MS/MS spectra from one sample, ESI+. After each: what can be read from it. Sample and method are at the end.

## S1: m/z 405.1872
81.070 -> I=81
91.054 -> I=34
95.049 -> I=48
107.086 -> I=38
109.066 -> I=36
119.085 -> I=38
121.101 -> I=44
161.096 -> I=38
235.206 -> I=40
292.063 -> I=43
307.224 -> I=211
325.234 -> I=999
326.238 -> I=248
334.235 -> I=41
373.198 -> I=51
No annotation. Retention 9.6 min.

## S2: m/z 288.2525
88.076 -> I=489 C4H10NO+
89.079 -> I=24
90.977 -> I=323
93.070 -> I=11
95.086 -> I=28
106.086 -> I=999 C4H12NO2+
107.090 -> I=45
109.101 -> I=28
119.086 -> I=11
124.087 -> I=134
165.114 -> I=52
166.097 -> I=127
220.934 -> I=79
227.201 -> I=215 C14H27O2+ loss of C2H7NO
228.205 -> I=47
270.243 -> I=41 C16H32NO2+ loss of H2O
270.278 -> I=35
271.169 -> I=40
288.251 -> I=156 precursor
Lauryl diethanolamide, CCCCCCCCCCCC(=O)N(CCO)CCO or a close isomer (C16H33NO3, [M+H]+). Likely class: Fatty Acyls. Retention 9.7 min.
Ranked candidates for C16H33NO3 [M+H]+: Lauryl diethanolamide, CCCCCCCCCCCC(=O)N(CCO)CCO (0.92); other (0.08)

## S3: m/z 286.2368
81.070 -> I=280 C6H9+
83.086 -> I=300 C6H11+
85.065 -> I=53 C5H9O+
93.070 -> I=105 C7H9+
95.086 -> I=733 C7H11+
96.089 -> I=59
97.065 -> I=84 C6H9O+
97.101 -> I=266 C7H13+
105.070 -> I=67 C8H9+
107.086 -> I=66 C8H11+
109.101 -> I=554 C8H13+
110.104 -> I=62
111.080 -> I=110 C7H11O+
111.117 -> I=60 C8H15+
119.086 -> I=178 C9H11+
121.101 -> I=63 C9H13+
123.117 -> I=63 C9H15+
129.091 -> I=51 C7H13O2+
133.101 -> I=212 C10H13+
135.117 -> I=72 C10H15+
137.096 -> I=86 C9H13O+
147.117 -> I=126 C11H15+
149.133 -> I=79 C11H17+
151.112 -> I=47 C10H15O+
151.148 -> I=124 C11H19+
175.148 -> I=890 C13H19+
176.151 -> I=185
193.159 -> I=577 C13H21O+ loss of C3H11NO2
194.162 -> I=113
210.185 -> I=291 C13H24NO+ loss of C3H8O2
211.170 -> I=260 C13H23O2+ loss of C3H9NO
211.189 -> I=53
212.173 -> I=58
228.196 -> I=999 C13H26NO2+ loss of C3H6O
229.179 -> I=82 C13H25O3+ loss of C3H7N
229.199 -> I=207
Composition C16H32NO3+; not identified further. Retention 9.6 min.

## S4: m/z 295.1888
81.070 -> I=147 C6H9+
83.049 -> I=47 C5H7O+
83.086 -> I=229 C6H11+
85.029 -> I=869 C4H5O2+
90.977 -> I=753
93.070 -> I=65 C7H9+
95.085 -> I=147 C7H11+
101.023 -> I=454 C4H5O3+
105.069 -> I=61 C8H9+
107.085 -> I=84 C8H11+
109.101 -> I=82 C8H13+
110.073 -> I=47
121.101 -> I=154 C9H13+
123.080 -> I=57 C8H11O+
125.096 -> I=55 C8H13O+
133.101 -> I=152 C10H13+
139.112 -> I=221 C9H15O+
147.117 -> I=60 C11H15+
158.964 -> I=348
161.096 -> I=73 C11H13O+
165.055 -> I=53 C9H9O3+
168.914 -> I=55
175.112 -> I=307 C12H15O+
176.116 -> I=50
179.107 -> I=53 C11H15O2+
193.122 -> I=275 C12H17O2+
203.106 -> I=161
213.113 -> I=67 C11H17O4+ loss of C6H10
221.117 -> I=999 C13H17O3+ loss of C4H10O
222.120 -> I=77
236.977 -> I=55
239.128 -> I=284 C13H19O4+ loss of C4H8
253.008 -> I=52
277.179 -> I=52 C17H25O3+ loss of H2O
277.216 -> I=58
295.190 -> I=211 precursor
Composition C17H27O4+; not identified further. Retention 9.6 min.

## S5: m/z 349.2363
79.054 -> I=138 C6H7+
81.070 -> I=420 C6H9+
83.086 -> I=320 C6H11+
91.054 -> I=157 C7H7+
93.070 -> I=320 C7H9+
95.085 -> I=319 C7H11+
105.070 -> I=264 C8H9+
107.085 -> I=770 C8H11+
109.101 -> I=317 C8H13+
119.086 -> I=484 C9H11+
121.101 -> I=301 C9H13+
123.117 -> I=114 C9H15+
125.096 -> I=331 C8H13O+
131.086 -> I=154 C10H11+
133.102 -> I=496 C10H13+
135.116 -> I=125 C10H15+
145.102 -> I=243 C11H13+
147.117 -> I=271 C11H15+
159.117 -> I=341 C12H15+
161.096 -> I=131 C11H13O+
169.101 -> I=114 C13H13+
171.118 -> I=126
173.132 -> I=376 C13H17+
183.117 -> I=127 C14H15+
187.148 -> I=128 C14H19+
197.132 -> I=122
215.179 -> I=999 C16H23+
216.183 -> I=116
229.195 -> I=405 C17H25+
239.179 -> I=561 C18H23+
250.253 -> I=420
257.190 -> I=678 C18H25O+ loss of C3H8O3
258.192 -> I=147
331.191 -> I=115
332.226 -> I=464
349.233 -> I=380
Composition C21H33O4+; not identified further. Retention 9.6 min.

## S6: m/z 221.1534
81.070 -> I=18 C6H9+
83.086 -> I=16 C6H11+
85.028 -> I=26 C4H5O2+
90.977 -> I=66
91.054 -> I=21 C7H7+
93.070 -> I=15 C7H9+
95.086 -> I=28 C7H11+
105.070 -> I=26 C8H9+
107.085 -> I=22 C8H11+
109.065 -> I=19 C7H9O+
109.101 -> I=14
119.049 -> I=49 C8H7O+
119.086 -> I=53 C9H11+
121.101 -> I=29 C9H13+
123.080 -> I=22 C8H11O+ loss of C6H10O
125.060 -> I=8
133.101 -> I=115 C10H13+ loss of C4H8O2
135.044 -> I=16 C8H7O2+ loss of C6H14
135.117 -> I=19 C10H15+ loss of C4H6O2
137.096 -> I=13
139.075 -> I=8
145.101 -> I=19 C11H13+ loss of C3H8O2
151.075 -> I=83 C9H11O2+ loss of C5H10
159.117 -> I=14
161.133 -> I=360 C12H17+ loss of C2H4O2
162.136 -> I=62
163.039 -> I=43
163.112 -> I=20 C11H15O+ loss of C3H6O
165.091 -> I=26 C10H13O2+ loss of C4H8
174.985 -> I=39
175.148 -> I=33 C13H19+ loss of CH2O2
178.123 -> I=52
179.143 -> I=37 C12H19O+ loss of C2H2O
185.132 -> I=18 C14H17+ loss of 2 H2O
203.143 -> I=30 C14H19O+ loss of H2O
221.154 -> I=999 precursor
Composition C14H21O2+; not identified further. Retention 9.6 min.

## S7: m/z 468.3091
86.097 -> I=178 C5H12N+
95.086 -> I=21
104.107 -> I=845 C5H14NO+
105.111 -> I=52
107.086 -> I=13
125.000 -> I=57 C2H6O4P+
128.953 -> I=17
184.073 -> I=999 C5H15NO4P+
185.077 -> I=49
264.927 -> I=11
285.242 -> I=14
371.690 -> I=11
434.283 -> I=11
447.352 -> I=14
450.296 -> I=75 C22H45NO6P+ loss of H2O
451.301 -> I=18
468.312 -> I=159 precursor
[M+H]+ of LPC 14:0, C22H46NO7P (rule-based lipid annotation). Retention 9.7 min.

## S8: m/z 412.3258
84.011 -> I=29
89.060 -> I=999 C4H9O2+
90.928 -> I=29
95.086 -> I=36
107.086 -> I=50 C8H11+
121.101 -> I=45 C9H13+
133.086 -> I=442 C6H13O3+
161.060 -> I=31
177.113 -> I=66 C8H17O4+
189.092 -> I=41
201.186 -> I=72 C12H25O2+
213.161 -> I=35
283.175 -> I=57 C12H27O7+
339.176 -> I=79
371.176 -> I=57
395.303 -> I=247 C20H43O7+ loss of NH3
396.304 -> I=67
Likely formula C20H42O7 ([M+NH4]+, ion C20H46NO7+). Retention 9.6 min.
Ranked candidates for C20H42O7 [M+NH4]+: CCCCCCCCOCCOCCOCCOCCOCCOCCO (0.50); other (0.50)

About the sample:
Source given for the study: environmental samples
Acquired on: Q Exactive
Preparation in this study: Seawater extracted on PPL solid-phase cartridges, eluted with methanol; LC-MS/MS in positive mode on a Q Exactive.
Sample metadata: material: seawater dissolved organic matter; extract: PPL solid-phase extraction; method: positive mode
Dataset: Marine DOM Hawaii K-Bay Survey
Tags: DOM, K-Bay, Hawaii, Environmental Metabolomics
